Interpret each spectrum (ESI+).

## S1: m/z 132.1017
{91.0534, 5}|{90.0459, 7}|{77.0384, 7}
{62.9837, 4}|{59.0715, 16}|{58.0653, 100} (C3H8N+)
{55.0149, 3}|{53.0387, 8} (C4H5+)
Result: The ion is C6H14NO2+. RT = 163 s.
Structure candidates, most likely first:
Alanine betaine, CC(C(=O)[O-])[N+](C)(C)C as [M+H]+: 28%
(2-methoxy-2-oxoethyl)-trimethylazanium, COC(=O)C[N+](C)(C)C as [M]+: 6%
Beta-alanine betaine, C[N+](C)(C)CCC(=O)[O-] as [M+H]+: 5%
(3-hydroxy-2-oxopropyl)-trimethylazanium, C[N+](C)(C)CC(=O)CO as [M]+: 3%
other: 58%

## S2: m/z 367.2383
{237.1390, 33} (C16H17N2+)|{208.1137, 67} (C15H14N+)|{198.1246, 29}
{196.1113, 49} (C14H14N+)|{193.0894, 41}|{168.0795, 73} (C12H10N+)
{154.0639, 25} (C11H8N+)|{130.0663, 33} (C9H8N+)|{84.0774, 24}
{69.0690, 100} (C5H9+)
Result: Ion formula probably C23H31N2O2+. RT = 166 s

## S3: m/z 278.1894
{220.1098, 34} (C16H14N+)|{219.1071, 19}|{208.1113, 32} (C15H14N+)
{207.1035, 19}|{206.0945, 31} (C15H12N+)|{205.0900, 16}
{194.0962, 100} (C14H12N+)|{180.0811, 21} (C13H10N+)|{167.0693, 22}
{154.0645, 29} (C11H8N+)
Result: The ion is C20H24N+. RT = 170 s

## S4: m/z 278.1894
{248.1403, 20} (C18H18N+)|{220.1093, 59} (C16H14N+)|{208.1116, 25} (C15H14N+)
{206.0974, 33} (C15H12N+)|{205.0884, 22}|{194.0962, 100} (C14H12N+)
{193.0891, 29}|{192.0817, 22} (C14H10N+)|{167.0739, 23}
{69.0702, 39} (C5H9+)
Result: The ion is C20H24N+. RT = 170 s

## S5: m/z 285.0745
{270.0501, 100}|{253.0538, 35}|{243.0718, 40}
{242.0608, 66}|{241.0487, 39} (C14H9O4+)|{214.0628, 77}
{213.0562, 52} (C13H9O3+)|{197.0603, 39} (C13H9O2+)|{168.0561, 53}
{145.0655, 38} (C10H9O+)
Result: C16H13O5+; most likely C16H12O5 as [M+H]+. No structure assigned. RT = 174 s

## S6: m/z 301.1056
{271.0617, 99} (C15H11O5+)|{269.0432, 20}|{257.0802, 59} (C15H13O4+)
{244.0670, 29}|{243.0635, 100} (C14H11O4+)|{242.0569, 50}
{226.0623, 18}|{214.0610, 19}|{213.0541, 18} (C13H9O3+)
{173.0581, 19} (C11H9O2+)
Result: C17H17O5+; most likely C17H16O5 as [M+H]+. No structure assigned. RT = 175 s.
Structure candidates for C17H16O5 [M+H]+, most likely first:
1,3,6-trimethoxy-8-methylxanthen-9-one, COc1cc(C)c2c(=O)c3c(OC)cc(OC)cc3oc2c1: 8%
3,4,6-trimethoxy-1-methylxanthen-9-one, COc1ccc2c(=O)c3c(C)cc(OC)c(OC)c3oc2c1: 5%
3,4,8-trimethoxy-1-methylxanthen-9-one, COc1cc(C)c2c(=O)c3c(OC)cccc3oc2c1OC: 5%
5-methylflavasperone, COc1cc(OC)c2c(c1)cc(OC)c1c(=O)cc(C)oc12: 4%
other: 78%

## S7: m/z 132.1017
{103.0557, 3}|{89.0404, 5}|{78.0441, 8}
{77.0425, 6}|{65.0368, 6} (C5H5+)|{59.0681, 6}
{58.0655, 100} (C3H8N+)|{55.9334, 6}|{55.0168, 19} (C3H3O+)
{51.0237, 23} (C4H3+)
Result: The ion is C6H14NO2+. RT = 191 s.
Structure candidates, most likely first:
Alanine betaine, CC(C(=O)[O-])[N+](C)(C)C as [M+H]+: 28%
(2-methoxy-2-oxoethyl)-trimethylazanium, COC(=O)C[N+](C)(C)C as [M]+: 6%
Beta-alanine betaine, C[N+](C)(C)CCC(=O)[O-] as [M+H]+: 5%
(3-hydroxy-2-oxopropyl)-trimethylazanium, C[N+](C)(C)CC(=O)CO as [M]+: 3%
other: 58%

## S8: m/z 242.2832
{203.0898, 13}|{128.0561, 4}|{112.1092, 5}
{57.0707, 100} (C4H9+)|{53.9367, 22}
Result: The ion is C16H36N+. Class: Organonitrogen compounds. RT = 222 s

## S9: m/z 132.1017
{91.0535, 3}|{77.0387, 4}|{62.9271, 3}
{60.0807, 13} (C3H10N+)|{59.0754, 11}|{58.0658, 100} (C3H8N+)
{55.0165, 3}|{51.0216, 4} (C4H3+)
Result: The ion is C6H14NO2+. RT = 223 s.
Structure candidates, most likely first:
Alanine betaine, CC(C(=O)[O-])[N+](C)(C)C as [M+H]+: 28%
(2-methoxy-2-oxoethyl)-trimethylazanium, COC(=O)C[N+](C)(C)C as [M]+: 6%
Beta-alanine betaine, C[N+](C)(C)CCC(=O)[O-] as [M+H]+: 5%
(3-hydroxy-2-oxopropyl)-trimethylazanium, C[N+](C)(C)CC(=O)CO as [M]+: 3%
other: 58%

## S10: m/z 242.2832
{165.0713, 6}|{130.0636, 4}|{81.0318, 11}
{71.0866, 6} (C5H11+)|{57.0706, 100} (C4H9+)
Result: The ion is C16H36N+. Class: Organonitrogen compounds. RT = 228 s

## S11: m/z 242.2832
{221.2488, 11}|{71.0846, 19} (C5H11+)|{57.0696, 100} (C4H9+)
Result: The ion is C16H36N+. Class: Organonitrogen compounds. RT = 236 s

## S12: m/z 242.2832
{95.0757, 26}|{85.0256, 6}|{71.0826, 35}
{69.0733, 5}|{57.0705, 100} (C4H9+)
Result: The ion is C16H36N+. Class: Organonitrogen compounds. RT = 241 s

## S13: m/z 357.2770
{161.1347, 41}|{123.0814, 52} (C8H11O+)|{119.0845, 35} (C9H11+)
{107.0856, 80} (C8H11+)|{105.0717, 53}|{95.0873, 38}
{93.0693, 97} (C7H9+)|{91.0539, 46} (C7H7+)|{81.0689, 100} (C6H9+)
{67.0546, 46} (C5H7+)
Result: The ion is C24H37O2+. RT = 245 s

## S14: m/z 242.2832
{177.7854, 21}|{168.1943, 36}|{156.0660, 8}
{97.0653, 23}|{95.0582, 12}|{71.0841, 12} (C5H11+)
{57.0700, 100} (C4H9+)
Result: The ion is C16H36N+. Class: Organonitrogen compounds. RT = 247 s

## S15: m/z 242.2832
{202.0853, 7}|{184.9604, 4}|{144.0803, 16}
{131.0829, 10}|{92.0491, 4}|{69.0686, 3}
{67.0511, 13}|{57.0703, 100} (C4H9+)
Result: The ion is C16H36N+. Class: Organonitrogen compounds. RT = 269 s

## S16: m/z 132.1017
{117.0550, 6}|{115.0576, 5}|{77.0375, 5}
{71.0770, 12}|{63.0227, 4}|{61.0861, 12}
{60.0807, 4}|{59.0759, 9}|{58.0659, 100} (C3H8N+)
{51.9410, 6}
Result: C6H14NO2+; most likely C6H13NO2 as [M+H]+. No structure assigned. RT = 270 s.
Structure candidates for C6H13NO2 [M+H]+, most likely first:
Alanine betaine, CC(C(=O)[O-])[N+](C)(C)C: 24%
other: 76%

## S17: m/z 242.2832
{214.1246, 7}|{181.0573, 25}|{162.0539, 14}
{131.0867, 34}|{116.0596, 18}|{95.0859, 36}
{83.0499, 9}|{71.0865, 20} (C5H11+)|{57.0710, 100} (C4H9+)
{55.0552, 15} (C4H7+)
Result: The ion is C16H36N+. Class: Organonitrogen compounds. RT = 271 s

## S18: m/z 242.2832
{203.0985, 4}|{174.0886, 10}|{122.0774, 12}
{90.9771, 11}|{71.0852, 24} (C5H11+)|{58.0742, 15}
{58.0639, 36} (C3H8N+)|{57.0698, 100} (C4H9+)|{55.0530, 22} (C4H7+)
Result: The ion is C16H36N+. Class: Organonitrogen compounds. RT = 272 s

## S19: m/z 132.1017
{72.0824, 5} (C4H10N+)|{68.9703, 6}|{61.0855, 7}
{59.0754, 10}|{59.0685, 12}|{58.0663, 100} (C3H8N+)
{56.0489, 10} (C3H6N+)
Result: The ion is C6H14NO2+. RT = 274 s.
Structure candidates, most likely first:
(2-methoxy-2-oxoethyl)-trimethylazanium, COC(=O)C[N+](C)(C)C as [M]+: 7%
Alanine betaine, CC(C(=O)[O-])[N+](C)(C)C as [M]+: 5%
other: 88%

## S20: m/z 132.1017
{103.0520, 6}|{89.0387, 3}|{77.0406, 2}
{76.9394, 3}|{65.0371, 10} (C5H5+)|{62.9285, 4}
{60.0799, 10} (C3H10N+)|{59.0676, 3}|{58.0655, 100} (C3H8N+)
{56.0497, 10} (C3H6N+)
Result: The ion is C6H14NO2+. RT = 275 s.
Structure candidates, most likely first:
Beta-alanine betaine, C[N+](C)(C)CCC(=O)[O-] as [M]+: 26%
Alanine betaine, CC(C(=O)[O-])[N+](C)(C)C as [M+H]+: 6%
(3-hydroxy-2-oxopropyl)-trimethylazanium, C[N+](C)(C)CC(=O)CO as [M]+: 6%
(2-methoxy-2-oxoethyl)-trimethylazanium, COC(=O)C[N+](C)(C)C as [M]+: 4%
other: 58%

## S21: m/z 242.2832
{214.1214, 9}|{182.0990, 3}|{158.0450, 17}
{146.0981, 6}|{119.0867, 4}|{84.0791, 12}
{71.0855, 11} (C5H11+)|{57.0707, 100} (C4H9+)
Result: The ion is C16H36N+. Class: Organonitrogen compounds. RT = 279 s

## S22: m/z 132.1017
{78.0441, 7}|{73.0284, 16} (C3H5O2+)|{65.0371, 10} (C5H5+)
{60.0831, 9}|{58.0646, 100} (C3H8N+)|{56.0496, 4} (C3H6N+)
{53.0351, 4}|{51.0224, 2}
Result: The ion is C6H14NO2+. RT = 298 s.
Structure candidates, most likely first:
Beta-alanine betaine, C[N+](C)(C)CCC(=O)[O-] as [M]+: 26%
Alanine betaine, CC(C(=O)[O-])[N+](C)(C)C as [M+H]+: 6%
(3-hydroxy-2-oxopropyl)-trimethylazanium, C[N+](C)(C)CC(=O)CO as [M]+: 6%
(2-methoxy-2-oxoethyl)-trimethylazanium, COC(=O)C[N+](C)(C)C as [M]+: 4%
other: 58%

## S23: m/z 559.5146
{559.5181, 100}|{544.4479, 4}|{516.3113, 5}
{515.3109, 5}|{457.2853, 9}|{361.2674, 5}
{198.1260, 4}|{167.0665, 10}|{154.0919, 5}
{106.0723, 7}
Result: No confident match or formula. RT = 306 s

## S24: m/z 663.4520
{552.3302, 11}|{551.3281, 16} (C34H48O4P+)|{497.2665, 6}
{496.2700, 38}|{495.2671, 100} (C30H40O4P+)|{440.2023, 15}
{439.2018, 53} (C26H32O4P+)|{383.1382, 21} (C22H24O4P+)|{327.0764, 11}
{57.0702, 21}
Result: Tentative: Tris(2,4-di-tert-butylphenyl)phosphate (C42H63O4P, [M+H]+), CC(C)(C)c1ccc(OP(=O)(Oc2ccc(C(C)(C)C)cc2C(C)(C)C)Oc2ccc(C(C)(C)C)cc2C(C)(C)C)c(C(C)(C)C)c1, or a close isomer. Compound class: Organic phosphoric acids and derivatives. RT = 349 s

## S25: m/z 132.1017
{91.0532, 14}|{80.0565, 3}|{77.0385, 14}
{74.9198, 19}|{64.9273, 5}|{62.9258, 20}
{60.0839, 10}|{58.0638, 100} (C3H8N+)|{56.0482, 15} (C3H6N+)
Result: The ion is C6H14NO2+. RT = 354 s.
Structure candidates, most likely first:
Beta-alanine betaine, C[N+](C)(C)CCC(=O)[O-] as [M]+: 26%
Alanine betaine, CC(C(=O)[O-])[N+](C)(C)C as [M+H]+: 6%
(3-hydroxy-2-oxopropyl)-trimethylazanium, C[N+](C)(C)CC(=O)CO as [M]+: 6%
(2-methoxy-2-oxoethyl)-trimethylazanium, COC(=O)C[N+](C)(C)C as [M]+: 4%
other: 58%

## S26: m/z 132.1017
{80.0497, 13} (C5H6N+)|{78.0196, 10}|{73.0279, 10} (C3H5O2+)
{62.9306, 10}|{60.0806, 13} (C3H10N+)|{58.0645, 100} (C3H8N+)
{51.0223, 7} (C4H3+)
Result: The ion is C6H14NO2+. RT = 365 s.
Structure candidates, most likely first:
Beta-alanine betaine, C[N+](C)(C)CCC(=O)[O-] as [M]+: 26%
Alanine betaine, CC(C(=O)[O-])[N+](C)(C)C as [M+H]+: 6%
(3-hydroxy-2-oxopropyl)-trimethylazanium, C[N+](C)(C)CC(=O)CO as [M]+: 6%
(2-methoxy-2-oxoethyl)-trimethylazanium, COC(=O)C[N+](C)(C)C as [M]+: 4%
other: 58%

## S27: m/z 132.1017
{115.0492, 6}|{105.0694, 14}|{77.0379, 16}
{73.0276, 39} (C3H5O2+)|{66.0489, 10}|{65.0847, 11}
{64.9299, 15}|{60.0801, 38} (C3H10N+)|{58.0644, 100} (C3H8N+)
Result: The ion is C6H14NO2+. RT = 370 s.
Structure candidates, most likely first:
Beta-alanine betaine, C[N+](C)(C)CCC(=O)[O-] as [M]+: 26%
Alanine betaine, CC(C(=O)[O-])[N+](C)(C)C as [M+H]+: 6%
(3-hydroxy-2-oxopropyl)-trimethylazanium, C[N+](C)(C)CC(=O)CO as [M]+: 6%
(2-methoxy-2-oxoethyl)-trimethylazanium, COC(=O)C[N+](C)(C)C as [M]+: 4%
other: 58%

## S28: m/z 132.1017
{88.9348, 12}|{78.0353, 19}|{73.0276, 42} (C3H5O2+)
{64.9262, 25}|{62.9258, 26}|{58.0648, 100} (C3H8N+)
{51.0234, 22} (C4H3+)
Result: The ion is C6H14NO2+. RT = 371 s.
Structure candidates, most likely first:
Beta-alanine betaine, C[N+](C)(C)CCC(=O)[O-] as [M]+: 26%
Alanine betaine, CC(C(=O)[O-])[N+](C)(C)C as [M+H]+: 6%
(3-hydroxy-2-oxopropyl)-trimethylazanium, C[N+](C)(C)CC(=O)CO as [M]+: 6%
(2-methoxy-2-oxoethyl)-trimethylazanium, COC(=O)C[N+](C)(C)C as [M]+: 4%
other: 58%

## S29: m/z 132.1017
{91.0556, 16}|{90.0314, 18}|{80.0592, 14}
{73.0286, 58} (C3H5O2+)|{71.0752, 3}|{62.9280, 6}
{60.0791, 30} (C3H10N+)|{58.0651, 100} (C3H8N+)|{55.0548, 17} (C4H7+)
{50.0126, 21}
Result: The ion is C6H14NO2+. RT = 372 s.
Structure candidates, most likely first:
(2-hydroxy-3-oxopropyl)-trimethylazanium, C[N+](C)(C)CC(O)C=O as [M]+: 13%
Beta-alanine betaine, C[N+](C)(C)CCC(=O)[O-] as [M]+: 12%
other: 75%

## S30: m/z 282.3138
{252.1713, 2}|{172.0849, 6}|{85.1031, 9}
{72.0891, 11}|{71.0856, 10} (C5H11+)|{59.0731, 11}
{58.0657, 100} (C3H8N+)|{57.0691, 21} (C4H9+)
Result: The ion is C19H40N+. RT = 376 s

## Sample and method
Organisms in the study include: Scopulariopsis sp, Beauveria sp.
Mass spectrometer: 6545 Quadrupole Time-of-Flight
Study design: Extracts of many fungi co-isolated from a mullet fish gut were compared by GNPS molecular networking to find producers of scopularide lipodepsipeptides. The runs are extracts of different fungal isolates, with no replicated comparison groups.
Preparation in this study: Fungal cultures on agar, extracted with ethyl acetate, analysed by LC-MS/MS on a 6545 Q-TOF (positive mode) for GNPS networking.
Extract: ethyl acetate
Material: fungal culture extract
Strain: CMB-F036
Dataset: FISH LIBRARY Lipodepsipeptides
